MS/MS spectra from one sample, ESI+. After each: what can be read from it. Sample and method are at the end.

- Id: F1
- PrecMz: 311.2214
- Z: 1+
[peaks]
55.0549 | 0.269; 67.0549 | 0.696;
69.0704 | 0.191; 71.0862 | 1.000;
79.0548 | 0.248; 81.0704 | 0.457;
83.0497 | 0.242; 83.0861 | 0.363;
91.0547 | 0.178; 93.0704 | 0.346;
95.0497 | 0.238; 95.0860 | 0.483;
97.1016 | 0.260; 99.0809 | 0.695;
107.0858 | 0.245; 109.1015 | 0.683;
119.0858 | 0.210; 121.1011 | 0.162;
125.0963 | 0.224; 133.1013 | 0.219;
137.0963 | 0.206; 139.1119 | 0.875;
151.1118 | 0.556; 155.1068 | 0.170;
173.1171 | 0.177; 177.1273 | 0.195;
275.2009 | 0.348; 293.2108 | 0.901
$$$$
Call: Composition C18H31O4+; not identified further. Estimated probability 1.00. Elutes at 9.3 min.
Peak assignments: m/z 55.0549 C4H7+; m/z 67.0549 C5H7+; m/z 69.0704 C5H9+; m/z 71.0862 C5H11+; m/z 79.0548 C6H7+; m/z 81.0704 C6H9+; m/z 83.0497 C5H7O+; m/z 83.0861 C6H11+; m/z 91.0547 C7H7+; m/z 93.0704 C7H9+; m/z 95.0497 C6H7O+; m/z 95.0860 C7H11+; m/z 97.1016 C7H13+; m/z 99.0809 C6H11O+; m/z 107.0858 C8H11+; m/z 109.1015 C8H13+; m/z 119.0858 C9H11+; m/z 121.1011 C9H13+; m/z 125.0963 C8H13O+; m/z 133.1013 C10H13+; m/z 137.0963 C9H13O+; m/z 139.1119 C9H15O+; m/z 151.1118 C10H15O+; m/z 155.1068 C9H15O2+; m/z 173.1171 C9H17O3+; m/z 177.1273 C12H17O+; m/z 275.2009 C18H27O2+ loss of 2 H2O

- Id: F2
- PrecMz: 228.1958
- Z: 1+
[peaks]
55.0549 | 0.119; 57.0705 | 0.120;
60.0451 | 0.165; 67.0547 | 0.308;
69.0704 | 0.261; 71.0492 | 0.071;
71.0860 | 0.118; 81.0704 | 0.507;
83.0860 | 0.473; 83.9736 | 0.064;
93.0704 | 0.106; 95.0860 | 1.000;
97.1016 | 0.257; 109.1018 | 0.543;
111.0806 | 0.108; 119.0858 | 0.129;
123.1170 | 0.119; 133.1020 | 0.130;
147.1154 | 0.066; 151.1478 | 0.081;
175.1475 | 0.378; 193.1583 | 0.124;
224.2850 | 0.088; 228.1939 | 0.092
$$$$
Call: Composition C13H26NO2+; not identified further. Estimated probability 1.00. Elutes at 9.4 min.
Peak assignments: m/z 55.0549 C4H7+; m/z 57.0705 C4H9+; m/z 60.0451 C2H6NO+; m/z 67.0547 C5H7+; m/z 69.0704 C5H9+; m/z 71.0492 C4H7O+; m/z 71.0860 C5H11+; m/z 81.0704 C6H9+; m/z 83.0860 C6H11+; m/z 93.0704 C7H9+; m/z 95.0860 C7H11+; m/z 97.1016 C7H13+; m/z 109.1018 C8H13+; m/z 111.0806 C7H11O+; m/z 119.0858 C9H11+; m/z 123.1170 C9H15+; m/z 133.1020 C10H13+ loss of C3H13NO2; m/z 151.1478 C11H19+ loss of C2H7NO2; m/z 193.1583 C13H21O+ loss of H2O + NH3; m/z 228.1939 precursor

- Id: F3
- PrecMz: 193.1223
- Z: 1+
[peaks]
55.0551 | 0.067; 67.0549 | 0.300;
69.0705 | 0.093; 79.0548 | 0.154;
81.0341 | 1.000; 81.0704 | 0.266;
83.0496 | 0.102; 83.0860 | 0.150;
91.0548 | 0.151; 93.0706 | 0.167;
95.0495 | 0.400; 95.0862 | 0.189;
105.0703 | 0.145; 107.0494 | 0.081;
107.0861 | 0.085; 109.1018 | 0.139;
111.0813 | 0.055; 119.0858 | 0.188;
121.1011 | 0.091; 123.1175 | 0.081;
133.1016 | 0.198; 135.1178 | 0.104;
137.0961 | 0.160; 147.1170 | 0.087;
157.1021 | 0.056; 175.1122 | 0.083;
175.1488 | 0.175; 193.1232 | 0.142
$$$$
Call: Composition C12H17O2+; not identified further. Estimated probability 1.00. Elutes at 9.3 min.
Peak assignments: m/z 55.0551 C4H7+; m/z 67.0549 C5H7+; m/z 69.0705 C5H9+; m/z 79.0548 C6H7+; m/z 81.0341 C5H5O+; m/z 81.0704 C6H9+; m/z 83.0496 C5H7O+; m/z 83.0860 C6H11+; m/z 91.0548 C7H7+; m/z 93.0706 C7H9+; m/z 95.0495 C6H7O+ loss of C6H10O; m/z 95.0862 C7H11+ loss of C5H6O2; m/z 105.0703 C8H9+ loss of C4H8O2; m/z 107.0494 C7H7O+ loss of C5H10O; m/z 107.0861 C8H11+ loss of C4H6O2; m/z 109.1018 C8H13+ loss of C4H4O2; m/z 111.0813 C7H11O+ loss of C5H6O; m/z 119.0858 C9H11+ loss of C3H6O2; m/z 121.1011 C9H13+ loss of C3H4O2; m/z 123.1175 C9H15+ loss of C3H2O2; m/z 133.1016 C10H13+ loss of C2H4O2; m/z 135.1178 C10H15+ loss of C2H2O2; m/z 137.0961 C9H13O+ loss of C3H4O; m/z 147.1170 C11H15+ loss of CH2O2; m/z 157.1021 C12H13+ loss of 2 H2O; m/z 175.1122 C12H15O+ loss of H2O; m/z 193.1232 precursor

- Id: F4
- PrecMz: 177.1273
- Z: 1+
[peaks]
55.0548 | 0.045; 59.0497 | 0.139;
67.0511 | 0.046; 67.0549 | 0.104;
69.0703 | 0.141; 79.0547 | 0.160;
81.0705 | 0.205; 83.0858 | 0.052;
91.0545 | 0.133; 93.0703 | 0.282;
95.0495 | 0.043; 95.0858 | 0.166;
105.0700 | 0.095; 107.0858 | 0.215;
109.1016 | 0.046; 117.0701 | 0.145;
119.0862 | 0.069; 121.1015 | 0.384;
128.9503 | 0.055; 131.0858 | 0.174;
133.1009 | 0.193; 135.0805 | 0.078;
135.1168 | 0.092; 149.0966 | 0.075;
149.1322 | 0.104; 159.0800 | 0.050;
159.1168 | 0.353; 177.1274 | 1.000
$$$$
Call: Composition C12H17O+; not identified further. Estimated probability 1.00. Elutes at 9.1 min.
Peak assignments: m/z 55.0548 C4H7+; m/z 59.0497 C3H7O+; m/z 67.0549 C5H7+; m/z 69.0703 C5H9+; m/z 79.0547 C6H7+ loss of C6H10O; m/z 81.0705 C6H9+ loss of C6H8O; m/z 83.0858 C6H11+ loss of C6H6O; m/z 91.0545 C7H7+ loss of C5H10O; m/z 93.0703 C7H9+ loss of C5H8O; m/z 95.0495 C6H7O+ loss of C6H10; m/z 95.0858 C7H11+ loss of C5H6O; m/z 105.0700 C8H9+ loss of C4H8O; m/z 107.0858 C8H11+ loss of C4H6O; m/z 109.1016 C8H13+ loss of C4H4O; m/z 117.0701 C9H9+ loss of C3H8O; m/z 119.0862 C9H11+ loss of C3H6O; m/z 121.1015 C9H13+ loss of C3H4O; m/z 131.0858 C10H11+ loss of C2H6O; m/z 133.1009 C10H13+ loss of C2H4O; m/z 135.0805 C9H11O+ loss of C3H6; m/z 135.1168 C10H15+ loss of C2H2O; m/z 149.0966 C10H13O+ loss of C2H4; m/z 149.1322 C11H17+ loss of CO; m/z 159.1168 C12H15+ loss of H2O; m/z 177.1274 precursor

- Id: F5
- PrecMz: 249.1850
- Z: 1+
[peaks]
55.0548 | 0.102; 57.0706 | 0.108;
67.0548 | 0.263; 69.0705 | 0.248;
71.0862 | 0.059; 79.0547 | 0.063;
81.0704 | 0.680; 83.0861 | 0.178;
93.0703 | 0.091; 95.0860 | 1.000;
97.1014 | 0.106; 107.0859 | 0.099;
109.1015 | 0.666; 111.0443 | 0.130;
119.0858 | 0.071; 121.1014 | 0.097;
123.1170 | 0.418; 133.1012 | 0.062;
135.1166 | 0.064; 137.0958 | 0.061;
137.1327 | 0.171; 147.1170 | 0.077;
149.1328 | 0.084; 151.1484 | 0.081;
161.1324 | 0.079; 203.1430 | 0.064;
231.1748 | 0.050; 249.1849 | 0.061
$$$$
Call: Composition C16H25O2+; not identified further. Estimated probability 1.00. Elutes at 9.5 min.
Peak assignments: m/z 55.0548 C4H7+; m/z 57.0706 C4H9+; m/z 67.0548 C5H7+; m/z 69.0705 C5H9+; m/z 71.0862 C5H11+; m/z 79.0547 C6H7+; m/z 81.0704 C6H9+; m/z 83.0861 C6H11+; m/z 93.0703 C7H9+; m/z 95.0860 C7H11+; m/z 97.1014 C7H13+; m/z 107.0859 C8H11+; m/z 109.1015 C8H13+; m/z 111.0443 C6H7O2+; m/z 119.0858 C9H11+; m/z 121.1014 C9H13+; m/z 123.1170 C9H15+; m/z 133.1012 C10H13+; m/z 135.1166 C10H15+; m/z 137.0958 C9H13O+; m/z 137.1327 C10H17+; m/z 147.1170 C11H15+; m/z 149.1328 C11H17+; m/z 151.1484 C11H19+ loss of C5H6O2; m/z 161.1324 C12H17+ loss of C4H8O2; m/z 203.1430 C14H19O+ loss of C2H6O; m/z 231.1748 C16H23O+ loss of H2O; m/z 249.1849 precursor

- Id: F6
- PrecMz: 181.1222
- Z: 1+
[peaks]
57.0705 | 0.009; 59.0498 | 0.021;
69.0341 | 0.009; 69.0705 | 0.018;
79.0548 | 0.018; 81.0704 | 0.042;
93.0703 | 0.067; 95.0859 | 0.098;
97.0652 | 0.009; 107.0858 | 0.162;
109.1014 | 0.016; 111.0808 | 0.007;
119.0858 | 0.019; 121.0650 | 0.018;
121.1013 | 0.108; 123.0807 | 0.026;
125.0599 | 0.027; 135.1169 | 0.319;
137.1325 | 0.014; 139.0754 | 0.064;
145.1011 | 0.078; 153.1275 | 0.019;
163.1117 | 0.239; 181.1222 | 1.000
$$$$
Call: C11H16O2, seen as [M+H]+. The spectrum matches Dihydroactinidiolide, CC1(C)CCCC2(C)OC(=O)C=C12 (MSI level 2). Belongs to Organoheterocyclic compounds / Benzofurans. Elutes at 9.0 min.
Peak assignments: m/z 57.0705 C4H9+; m/z 59.0498 C3H7O+; m/z 69.0341 C4H5O+; m/z 69.0705 C5H9+; m/z 79.0548 C6H7+; m/z 81.0704 C6H9+; m/z 93.0703 C7H9+ loss of C4H8O2; m/z 95.0859 C7H11+ loss of C4H6O2; m/z 97.0652 C6H9O+ loss of C5H8O; m/z 107.0858 C8H11+ loss of C3H6O2; m/z 109.1014 C8H13+ loss of C3H4O2; m/z 119.0858 C9H11+ loss of C2H6O2; m/z 121.0650 C8H9O+ loss of C3H8O; m/z 121.1013 C9H13+ loss of C2H4O2; m/z 123.0807 C8H11O+ loss of C3H6O; m/z 125.0599 C7H9O2+ loss of C4H8; m/z 135.1169 C10H15+ loss of CH2O2; m/z 137.1325 C10H17+ loss of CO2; m/z 139.0754 C8H11O2+ loss of C3H6; m/z 145.1011 C11H13+ loss of 2 H2O; m/z 153.1275 C10H17O+ loss of CO; m/z 163.1117 C11H15O+ loss of H2O; m/z 181.1222 precursor

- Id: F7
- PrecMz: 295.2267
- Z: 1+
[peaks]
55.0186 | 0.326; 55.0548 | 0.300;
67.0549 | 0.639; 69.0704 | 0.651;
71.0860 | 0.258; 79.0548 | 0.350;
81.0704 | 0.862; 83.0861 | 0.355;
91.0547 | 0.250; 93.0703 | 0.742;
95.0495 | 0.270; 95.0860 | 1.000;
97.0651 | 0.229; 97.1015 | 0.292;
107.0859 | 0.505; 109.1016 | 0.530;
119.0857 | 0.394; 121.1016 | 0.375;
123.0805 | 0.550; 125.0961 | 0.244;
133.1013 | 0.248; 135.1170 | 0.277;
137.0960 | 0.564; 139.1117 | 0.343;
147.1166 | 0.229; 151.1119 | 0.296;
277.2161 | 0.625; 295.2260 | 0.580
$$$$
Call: Composition C18H31O3+; not identified further. Estimated probability 1.00. Elutes at 9.2 min.
Peak assignments: m/z 55.0186 C3H3O+; m/z 55.0548 C4H7+; m/z 67.0549 C5H7+; m/z 69.0704 C5H9+; m/z 71.0860 C5H11+; m/z 79.0548 C6H7+; m/z 81.0704 C6H9+; m/z 83.0861 C6H11+; m/z 91.0547 C7H7+; m/z 93.0703 C7H9+; m/z 95.0495 C6H7O+; m/z 95.0860 C7H11+; m/z 97.0651 C6H9O+; m/z 97.1015 C7H13+; m/z 107.0859 C8H11+; m/z 109.1016 C8H13+; m/z 119.0857 C9H11+; m/z 121.1016 C9H13+; m/z 123.0805 C8H11O+; m/z 125.0961 C8H13O+; m/z 133.1013 C10H13+; m/z 135.1170 C10H15+; m/z 137.0960 C9H13O+; m/z 139.1117 C9H15O+; m/z 147.1166 C11H15+; m/z 151.1119 C10H15O+; m/z 277.2161 C18H29O2+ loss of H2O; m/z 295.2260 precursor

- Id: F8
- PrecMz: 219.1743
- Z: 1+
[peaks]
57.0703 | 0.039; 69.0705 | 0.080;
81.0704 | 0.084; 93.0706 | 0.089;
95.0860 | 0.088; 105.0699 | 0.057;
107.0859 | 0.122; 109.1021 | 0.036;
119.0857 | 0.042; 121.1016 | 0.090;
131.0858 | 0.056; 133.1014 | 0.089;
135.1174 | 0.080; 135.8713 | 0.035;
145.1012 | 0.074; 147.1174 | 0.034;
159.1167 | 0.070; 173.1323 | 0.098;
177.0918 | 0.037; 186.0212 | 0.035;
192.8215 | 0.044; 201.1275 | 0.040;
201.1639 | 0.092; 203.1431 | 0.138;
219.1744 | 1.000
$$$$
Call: Composition C15H23O+; not identified further. Estimated probability 1.00. Elutes at 9.4 min.
Peak assignments: m/z 57.0703 C4H9+; m/z 69.0705 C5H9+; m/z 81.0704 C6H9+; m/z 93.0706 C7H9+; m/z 95.0860 C7H11+; m/z 105.0699 C8H9+; m/z 107.0859 C8H11+; m/z 109.1021 C8H13+; m/z 119.0857 C9H11+; m/z 121.1016 C9H13+ loss of C6H10O; m/z 131.0858 C10H11+ loss of C5H12O; m/z 133.1014 C10H13+ loss of C5H10O; m/z 135.1174 C10H15+ loss of C5H8O; m/z 145.1012 C11H13+ loss of C4H10O; m/z 147.1174 C11H15+ loss of C4H8O; m/z 159.1167 C12H15+ loss of C3H8O; m/z 173.1323 C13H17+ loss of C2H6O; m/z 201.1639 C15H21+ loss of H2O; m/z 203.1431 C14H19O+ loss of CH4; m/z 219.1744 precursor

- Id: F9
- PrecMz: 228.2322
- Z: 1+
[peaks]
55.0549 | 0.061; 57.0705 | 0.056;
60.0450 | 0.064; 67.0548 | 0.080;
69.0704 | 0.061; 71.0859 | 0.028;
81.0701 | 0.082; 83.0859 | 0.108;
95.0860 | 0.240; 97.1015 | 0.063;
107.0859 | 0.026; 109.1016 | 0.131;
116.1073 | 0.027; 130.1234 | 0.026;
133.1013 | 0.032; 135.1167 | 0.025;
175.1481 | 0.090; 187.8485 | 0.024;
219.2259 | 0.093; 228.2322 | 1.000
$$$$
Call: Likely formula C14H29NO ([M+H]+, ion C14H30NO+). Estimated probability 0.82. Elutes at 9.2 min.
Peak assignments: m/z 55.0549 C4H7+; m/z 57.0705 C4H9+; m/z 60.0450 C2H6NO+; m/z 67.0548 C5H7+; m/z 69.0704 C5H9+; m/z 71.0859 C5H11+; m/z 81.0701 C6H9+; m/z 83.0859 C6H11+; m/z 95.0860 C7H11+; m/z 97.1015 C7H13+; m/z 107.0859 C8H11+; m/z 109.1016 C8H13+; m/z 116.1073 C6H14NO+; m/z 130.1234 C7H16NO+ loss of C7H14; m/z 228.2322 precursor

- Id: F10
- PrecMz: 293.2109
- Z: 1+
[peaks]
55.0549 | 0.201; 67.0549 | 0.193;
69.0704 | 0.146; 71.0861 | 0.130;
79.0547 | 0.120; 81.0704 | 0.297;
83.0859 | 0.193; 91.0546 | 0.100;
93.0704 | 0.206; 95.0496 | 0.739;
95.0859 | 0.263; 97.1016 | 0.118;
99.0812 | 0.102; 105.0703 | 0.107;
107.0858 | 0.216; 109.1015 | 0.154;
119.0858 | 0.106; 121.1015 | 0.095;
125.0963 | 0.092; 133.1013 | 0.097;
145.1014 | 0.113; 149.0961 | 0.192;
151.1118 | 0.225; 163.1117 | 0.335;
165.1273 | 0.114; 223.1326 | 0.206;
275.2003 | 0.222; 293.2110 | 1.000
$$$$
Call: Composition C18H29O3+; not identified further. Estimated probability 1.00. Elutes at 9.2 min.
Peak assignments: m/z 55.0549 C4H7+; m/z 67.0549 C5H7+; m/z 69.0704 C5H9+; m/z 71.0861 C5H11+; m/z 79.0547 C6H7+; m/z 81.0704 C6H9+; m/z 83.0859 C6H11+; m/z 91.0546 C7H7+; m/z 93.0704 C7H9+; m/z 95.0496 C6H7O+; m/z 95.0859 C7H11+; m/z 97.1016 C7H13+; m/z 99.0812 C6H11O+; m/z 105.0703 C8H9+; m/z 107.0858 C8H11+; m/z 109.1015 C8H13+; m/z 119.0858 C9H11+; m/z 121.1015 C9H13+; m/z 125.0963 C8H13O+; m/z 133.1013 C10H13+; m/z 145.1014 C11H13+; m/z 149.0961 C10H13O+; m/z 151.1118 C10H15O+; m/z 163.1117 C11H15O+; m/z 165.1273 C11H17O+; m/z 223.1326 C13H19O3+ loss of C5H10; m/z 293.2110 precursor

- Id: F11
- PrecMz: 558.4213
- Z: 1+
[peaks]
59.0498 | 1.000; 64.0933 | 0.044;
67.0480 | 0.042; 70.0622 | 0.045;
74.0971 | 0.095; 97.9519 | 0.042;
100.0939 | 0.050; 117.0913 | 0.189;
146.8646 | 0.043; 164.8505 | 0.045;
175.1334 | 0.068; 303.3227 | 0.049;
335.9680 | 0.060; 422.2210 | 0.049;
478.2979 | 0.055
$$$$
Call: Composition C27H60NO10+; not identified further. Another ion of the same compound would help confirm this. Estimated probability 0.93. Elutes at 9.2 min.
Peak assignments: m/z 59.0498 C3H7O+; m/z 117.0913 C6H13O2+; m/z 175.1334 C9H19O3+

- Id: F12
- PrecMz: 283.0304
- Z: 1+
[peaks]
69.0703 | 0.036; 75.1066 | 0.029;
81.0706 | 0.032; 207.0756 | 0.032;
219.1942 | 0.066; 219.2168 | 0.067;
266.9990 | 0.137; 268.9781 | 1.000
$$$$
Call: No confident match or formula. Elutes at 9.5 min.

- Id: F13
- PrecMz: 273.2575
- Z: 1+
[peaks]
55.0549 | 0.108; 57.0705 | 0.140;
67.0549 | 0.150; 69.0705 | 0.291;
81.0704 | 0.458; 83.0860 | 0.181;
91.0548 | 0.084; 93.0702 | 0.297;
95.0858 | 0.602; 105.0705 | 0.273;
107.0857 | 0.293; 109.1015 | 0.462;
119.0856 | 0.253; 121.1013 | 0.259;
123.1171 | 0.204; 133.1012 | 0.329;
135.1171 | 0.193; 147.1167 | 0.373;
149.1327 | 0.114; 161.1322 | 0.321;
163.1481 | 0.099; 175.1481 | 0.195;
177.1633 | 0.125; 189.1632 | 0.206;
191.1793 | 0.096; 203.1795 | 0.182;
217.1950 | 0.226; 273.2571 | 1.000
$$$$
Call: Composition C20H33+; not identified further. Estimated probability 1.00. Elutes at 9.4 min.
Peak assignments: m/z 55.0549 C4H7+; m/z 57.0705 C4H9+; m/z 67.0549 C5H7+; m/z 69.0705 C5H9+; m/z 81.0704 C6H9+; m/z 83.0860 C6H11+; m/z 91.0548 C7H7+; m/z 93.0702 C7H9+; m/z 95.0858 C7H11+; m/z 105.0705 C8H9+; m/z 107.0857 C8H11+; m/z 109.1015 C8H13+; m/z 119.0856 C9H11+; m/z 121.1013 C9H13+; m/z 123.1171 C9H15+; m/z 133.1012 C10H13+; m/z 135.1171 C10H15+; m/z 147.1167 C11H15+; m/z 149.1327 C11H17+; m/z 161.1322 C12H17+; m/z 163.1481 C12H19+; m/z 175.1481 C13H19+ loss of C7H14; m/z 177.1633 C13H21+ loss of C7H12; m/z 191.1793 C14H23+ loss of C6H10; m/z 203.1795 C15H23+ loss of C5H10; m/z 217.1950 C16H25+ loss of C4H8; m/z 273.2571 precursor

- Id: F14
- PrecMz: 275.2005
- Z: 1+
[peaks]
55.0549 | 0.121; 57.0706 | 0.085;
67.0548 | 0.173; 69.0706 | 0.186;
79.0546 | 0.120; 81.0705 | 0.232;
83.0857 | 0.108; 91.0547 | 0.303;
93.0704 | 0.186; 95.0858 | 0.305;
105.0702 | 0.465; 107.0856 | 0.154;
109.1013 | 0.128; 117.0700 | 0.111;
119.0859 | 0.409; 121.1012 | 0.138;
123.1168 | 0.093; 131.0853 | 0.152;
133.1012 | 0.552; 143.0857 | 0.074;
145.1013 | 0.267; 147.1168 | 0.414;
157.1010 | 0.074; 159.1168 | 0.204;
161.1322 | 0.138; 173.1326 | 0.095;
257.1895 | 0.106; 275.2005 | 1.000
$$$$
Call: Composition C18H27O2+; not identified further. Class: Fatty Acyls. Estimated probability 1.00. Elutes at 9.2 min.
Peak assignments: m/z 55.0549 C4H7+; m/z 57.0706 C4H9+; m/z 67.0548 C5H7+; m/z 69.0706 C5H9+; m/z 79.0546 C6H7+; m/z 81.0705 C6H9+; m/z 83.0857 C6H11+; m/z 91.0547 C7H7+; m/z 93.0704 C7H9+; m/z 95.0858 C7H11+; m/z 105.0702 C8H9+; m/z 107.0856 C8H11+; m/z 109.1013 C8H13+; m/z 117.0700 C9H9+; m/z 119.0859 C9H11+; m/z 121.1012 C9H13+; m/z 123.1168 C9H15+; m/z 131.0853 C10H11+; m/z 133.1012 C10H13+; m/z 143.0857 C11H11+; m/z 145.1013 C11H13+; m/z 147.1168 C11H15+; m/z 157.1010 C12H13+; m/z 159.1168 C12H15+; m/z 161.1322 C12H17+; m/z 173.1326 C13H17+; m/z 275.2005 precursor

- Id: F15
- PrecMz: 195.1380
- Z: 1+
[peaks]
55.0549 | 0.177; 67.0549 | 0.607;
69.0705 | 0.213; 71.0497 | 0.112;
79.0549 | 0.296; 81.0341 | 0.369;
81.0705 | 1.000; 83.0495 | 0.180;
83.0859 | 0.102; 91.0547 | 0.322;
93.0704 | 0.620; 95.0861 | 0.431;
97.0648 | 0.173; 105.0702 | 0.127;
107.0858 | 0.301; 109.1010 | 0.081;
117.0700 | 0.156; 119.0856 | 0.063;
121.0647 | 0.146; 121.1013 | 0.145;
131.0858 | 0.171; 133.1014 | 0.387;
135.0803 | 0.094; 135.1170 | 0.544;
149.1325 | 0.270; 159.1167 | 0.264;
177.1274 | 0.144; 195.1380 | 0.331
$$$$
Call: Composition C12H19O2+; not identified further. Estimated probability 1.00. Elutes at 9.2 min.
Peak assignments: m/z 55.0549 C4H7+; m/z 67.0549 C5H7+; m/z 69.0705 C5H9+; m/z 71.0497 C4H7O+; m/z 79.0549 C6H7+; m/z 81.0341 C5H5O+; m/z 81.0705 C6H9+; m/z 83.0495 C5H7O+; m/z 83.0859 C6H11+; m/z 91.0547 C7H7+; m/z 93.0704 C7H9+; m/z 95.0861 C7H11+; m/z 97.0648 C6H9O+ loss of C6H10O; m/z 105.0702 C8H9+ loss of C4H10O2; m/z 107.0858 C8H11+ loss of C4H8O2; m/z 109.1010 C8H13+ loss of C4H6O2; m/z 117.0700 C9H9+ loss of C3H10O2; m/z 119.0856 C9H11+ loss of C3H8O2; m/z 121.0647 C8H9O+ loss of C4H10O; m/z 121.1013 C9H13+ loss of C3H6O2; m/z 131.0858 C10H11+ loss of C2H8O2; m/z 133.1014 C10H13+ loss of C2H6O2; m/z 135.0803 C9H11O+ loss of C3H8O; m/z 135.1170 C10H15+ loss of C2H4O2; m/z 149.1325 C11H17+ loss of CH2O2; m/z 159.1167 C12H15+ loss of 2 H2O; m/z 177.1274 C12H17O+ loss of H2O; m/z 195.1380 precursor

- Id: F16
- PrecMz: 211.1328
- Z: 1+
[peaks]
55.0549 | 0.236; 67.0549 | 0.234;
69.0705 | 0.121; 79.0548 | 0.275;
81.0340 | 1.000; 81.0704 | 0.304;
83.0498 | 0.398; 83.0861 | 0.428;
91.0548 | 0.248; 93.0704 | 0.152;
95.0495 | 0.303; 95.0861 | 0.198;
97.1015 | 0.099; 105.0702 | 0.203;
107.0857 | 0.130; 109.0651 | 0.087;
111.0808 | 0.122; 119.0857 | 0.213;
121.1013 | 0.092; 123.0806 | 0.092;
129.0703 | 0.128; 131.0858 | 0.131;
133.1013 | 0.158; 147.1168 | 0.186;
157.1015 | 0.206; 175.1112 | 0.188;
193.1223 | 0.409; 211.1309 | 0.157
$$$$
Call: Composition C12H19O3+; not identified further. Estimated probability 1.00. Elutes at 9.2 min.
Peak assignments: m/z 55.0549 C4H7+; m/z 67.0549 C5H7+; m/z 69.0705 C5H9+; m/z 79.0548 C6H7+; m/z 81.0340 C5H5O+; m/z 81.0704 C6H9+; m/z 83.0498 C5H7O+; m/z 83.0861 C6H11+; m/z 91.0548 C7H7+; m/z 93.0704 C7H9+; m/z 95.0495 C6H7O+; m/z 95.0861 C7H11+; m/z 97.1015 C7H13+; m/z 105.0702 C8H9+; m/z 107.0857 C8H11+; m/z 109.0651 C7H9O+; m/z 111.0808 C7H11O+; m/z 119.0857 C9H11+ loss of C3H8O3; m/z 121.1013 C9H13+ loss of C3H6O3; m/z 123.0806 C8H11O+ loss of C4H8O2; m/z 129.0703 C10H9+ loss of C2H10O3; m/z 131.0858 C10H11+ loss of C2H8O3; m/z 133.1013 C10H13+ loss of C2H6O3; m/z 147.1168 C11H15+ loss of CH2O2 + H2O; m/z 157.1015 C12H13+ loss of 3 H2O; m/z 193.1223 C12H17O2+ loss of H2O

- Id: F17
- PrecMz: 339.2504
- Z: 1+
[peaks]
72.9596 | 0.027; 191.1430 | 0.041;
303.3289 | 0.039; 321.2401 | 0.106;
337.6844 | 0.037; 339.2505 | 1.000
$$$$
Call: No confident match or formula. Elutes at 9.3 min.

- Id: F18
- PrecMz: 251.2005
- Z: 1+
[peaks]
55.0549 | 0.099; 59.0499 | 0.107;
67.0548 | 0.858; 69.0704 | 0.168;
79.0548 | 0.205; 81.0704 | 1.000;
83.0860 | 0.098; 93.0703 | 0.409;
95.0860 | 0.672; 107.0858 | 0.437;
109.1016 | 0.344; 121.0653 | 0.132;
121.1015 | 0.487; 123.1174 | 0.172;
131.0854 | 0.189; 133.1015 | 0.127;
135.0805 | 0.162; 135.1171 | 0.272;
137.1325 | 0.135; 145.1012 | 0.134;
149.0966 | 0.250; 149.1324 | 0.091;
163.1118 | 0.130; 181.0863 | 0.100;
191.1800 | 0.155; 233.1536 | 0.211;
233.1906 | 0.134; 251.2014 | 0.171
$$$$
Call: Composition C16H27O2+; not identified further. Estimated probability 1.00. Elutes at 9.2 min.
Peak assignments: m/z 55.0549 C4H7+; m/z 59.0499 C3H7O+; m/z 67.0548 C5H7+; m/z 69.0704 C5H9+; m/z 79.0548 C6H7+; m/z 81.0704 C6H9+; m/z 83.0860 C6H11+; m/z 93.0703 C7H9+; m/z 95.0860 C7H11+; m/z 107.0858 C8H11+; m/z 109.1016 C8H13+; m/z 121.0653 C8H9O+; m/z 121.1015 C9H13+; m/z 123.1174 C9H15+; m/z 131.0854 C10H11+; m/z 133.1015 C10H13+; m/z 135.0805 C9H11O+; m/z 135.1171 C10H15+; m/z 137.1325 C10H17+; m/z 149.0966 C10H13O+; m/z 149.1324 C11H17+; m/z 163.1118 C11H15O+ loss of C5H12O; m/z 191.1800 C14H23+ loss of C2H4O2; m/z 233.1906 C16H25O+ loss of H2O; m/z 251.2014 precursor

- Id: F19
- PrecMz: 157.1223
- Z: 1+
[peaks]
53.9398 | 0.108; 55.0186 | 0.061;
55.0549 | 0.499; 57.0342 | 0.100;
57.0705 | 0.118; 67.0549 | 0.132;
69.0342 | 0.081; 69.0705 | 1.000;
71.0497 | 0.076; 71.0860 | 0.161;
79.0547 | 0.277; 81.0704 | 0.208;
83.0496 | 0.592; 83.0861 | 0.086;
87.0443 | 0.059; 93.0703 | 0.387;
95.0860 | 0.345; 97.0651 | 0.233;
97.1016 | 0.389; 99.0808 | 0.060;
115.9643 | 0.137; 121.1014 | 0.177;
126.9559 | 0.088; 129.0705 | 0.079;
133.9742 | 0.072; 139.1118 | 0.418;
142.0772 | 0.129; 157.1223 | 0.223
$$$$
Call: Likely formula C9H16O2 ([M+H]+, ion C9H17O2+). Class: Lactones. Estimated probability 0.93. Elutes at 9.3 min.
Ranked candidates for C9H16O2 [M+H]+: 7% Hept-trans-2-en-1-yl acetate, CCCCC=CCOC(C)=O; 6% hex-2-en-1-yl propanoate, CCCC=CCOC(=O)CC; 4% Delta-nonalactone, CCCCC1CCCC(=O)O1; 3% Allyl hexanoate, C=CCOC(=O)CCCCC; 80% not listed
Peak assignments: m/z 55.0186 C3H3O+; m/z 55.0549 C4H7+; m/z 57.0342 C3H5O+; m/z 57.0705 C4H9+; m/z 67.0549 C5H7+ loss of C4H10O2; m/z 69.0342 C4H5O+ loss of C5H12O; m/z 69.0705 C5H9+ loss of C4H8O2; m/z 71.0497 C4H7O+ loss of C5H10O; m/z 71.0860 C5H11+ loss of C4H6O2; m/z 79.0547 C6H7+ loss of C3H10O2; m/z 81.0704 C6H9+ loss of C3H8O2; m/z 83.0496 C5H7O+ loss of C4H10O; m/z 83.0861 C6H11+ loss of C3H6O2; m/z 87.0443 C4H7O2+ loss of C5H10; m/z 93.0703 C7H9+ loss of C2H8O2; m/z 95.0860 C7H11+ loss of C2H6O2; m/z 97.0651 C6H9O+ loss of C3H8O; m/z 97.1016 C7H13+ loss of C2H4O2; m/z 99.0808 C6H11O+ loss of C3H6O; m/z 121.1014 C9H13+ loss of 2 H2O; m/z 139.1118 C9H15O+ loss of H2O; m/z 157.1223 precursor

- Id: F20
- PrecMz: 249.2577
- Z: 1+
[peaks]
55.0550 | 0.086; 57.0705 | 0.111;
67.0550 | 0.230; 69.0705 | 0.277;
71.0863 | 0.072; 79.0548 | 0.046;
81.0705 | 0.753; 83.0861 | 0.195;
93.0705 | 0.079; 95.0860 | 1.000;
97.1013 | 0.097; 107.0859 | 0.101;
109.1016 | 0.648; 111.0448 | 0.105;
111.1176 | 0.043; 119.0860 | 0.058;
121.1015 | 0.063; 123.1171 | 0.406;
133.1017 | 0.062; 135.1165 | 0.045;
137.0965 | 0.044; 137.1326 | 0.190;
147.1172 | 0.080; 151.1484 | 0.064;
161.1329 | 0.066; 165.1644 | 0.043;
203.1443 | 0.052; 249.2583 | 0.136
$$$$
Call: Composition C18H33+; not identified further. Estimated probability 1.00. Elutes at 9.5 min.
Peak assignments: m/z 55.0550 C4H7+; m/z 57.0705 C4H9+; m/z 67.0550 C5H7+; m/z 69.0705 C5H9+; m/z 71.0863 C5H11+; m/z 79.0548 C6H7+; m/z 81.0705 C6H9+; m/z 83.0861 C6H11+; m/z 93.0705 C7H9+; m/z 95.0860 C7H11+; m/z 97.1013 C7H13+; m/z 107.0859 C8H11+; m/z 109.1016 C8H13+; m/z 111.1176 C8H15+; m/z 121.1015 C9H13+; m/z 123.1171 C9H15+; m/z 135.1165 C10H15+; m/z 137.1326 C10H17+; m/z 151.1484 C11H19+ loss of C7H14; m/z 165.1644 C12H21+ loss of C6H12; m/z 249.2583 precursor

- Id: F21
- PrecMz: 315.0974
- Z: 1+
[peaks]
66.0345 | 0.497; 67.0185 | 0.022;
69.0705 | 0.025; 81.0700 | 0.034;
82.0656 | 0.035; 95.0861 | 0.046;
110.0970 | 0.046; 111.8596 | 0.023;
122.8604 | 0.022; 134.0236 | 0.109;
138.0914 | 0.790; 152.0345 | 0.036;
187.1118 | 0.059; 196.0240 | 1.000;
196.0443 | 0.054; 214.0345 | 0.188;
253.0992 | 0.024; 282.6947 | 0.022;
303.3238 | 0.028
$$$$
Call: Ion C16H15N2O5+; neutral C16H14N2O5, RDBE 11; structure open. Elutes at 9.2 min.
Peak assignments: m/z 66.0345 C4H4N+; m/z 134.0236 C7H4NO2+; m/z 187.1118 C13H15O+; m/z 196.0240 C8H6NO5+

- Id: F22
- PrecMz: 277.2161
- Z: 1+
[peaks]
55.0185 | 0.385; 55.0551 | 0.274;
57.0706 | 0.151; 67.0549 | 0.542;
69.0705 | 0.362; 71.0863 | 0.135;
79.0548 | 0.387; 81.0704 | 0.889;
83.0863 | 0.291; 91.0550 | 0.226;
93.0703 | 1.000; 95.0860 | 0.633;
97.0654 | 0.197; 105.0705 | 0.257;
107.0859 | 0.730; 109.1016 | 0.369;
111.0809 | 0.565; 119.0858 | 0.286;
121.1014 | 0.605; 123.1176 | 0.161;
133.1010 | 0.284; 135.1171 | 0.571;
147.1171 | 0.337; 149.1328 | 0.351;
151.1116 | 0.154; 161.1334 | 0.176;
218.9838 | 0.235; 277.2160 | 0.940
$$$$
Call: Composition C18H29O2+; not identified further. Estimated probability 1.00. Elutes at 9.1 min.
Peak assignments: m/z 55.0185 C3H3O+; m/z 55.0551 C4H7+; m/z 57.0706 C4H9+; m/z 67.0549 C5H7+; m/z 69.0705 C5H9+; m/z 71.0863 C5H11+; m/z 79.0548 C6H7+; m/z 81.0704 C6H9+; m/z 83.0863 C6H11+; m/z 91.0550 C7H7+; m/z 93.0703 C7H9+; m/z 95.0860 C7H11+; m/z 97.0654 C6H9O+; m/z 105.0705 C8H9+; m/z 107.0859 C8H11+; m/z 109.1016 C8H13+; m/z 111.0809 C7H11O+; m/z 119.0858 C9H11+; m/z 121.1014 C9H13+; m/z 123.1176 C9H15+; m/z 133.1010 C10H13+; m/z 135.1171 C10H15+; m/z 147.1171 C11H15+; m/z 149.1328 C11H17+; m/z 151.1116 C10H15O+; m/z 161.1334 C12H17+; m/z 277.2160 precursor

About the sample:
Sample origin: Leptolyngbya boryana PCC 6306
Acquired on: Q Exactive HF
Material: culture supernatant
Setting: shaking flask culture
Extract: solid phase extraction
Study: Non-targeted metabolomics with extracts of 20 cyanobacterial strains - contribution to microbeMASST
Keywords: Cyanobacteria, Non-targeted metabolomics
Accession: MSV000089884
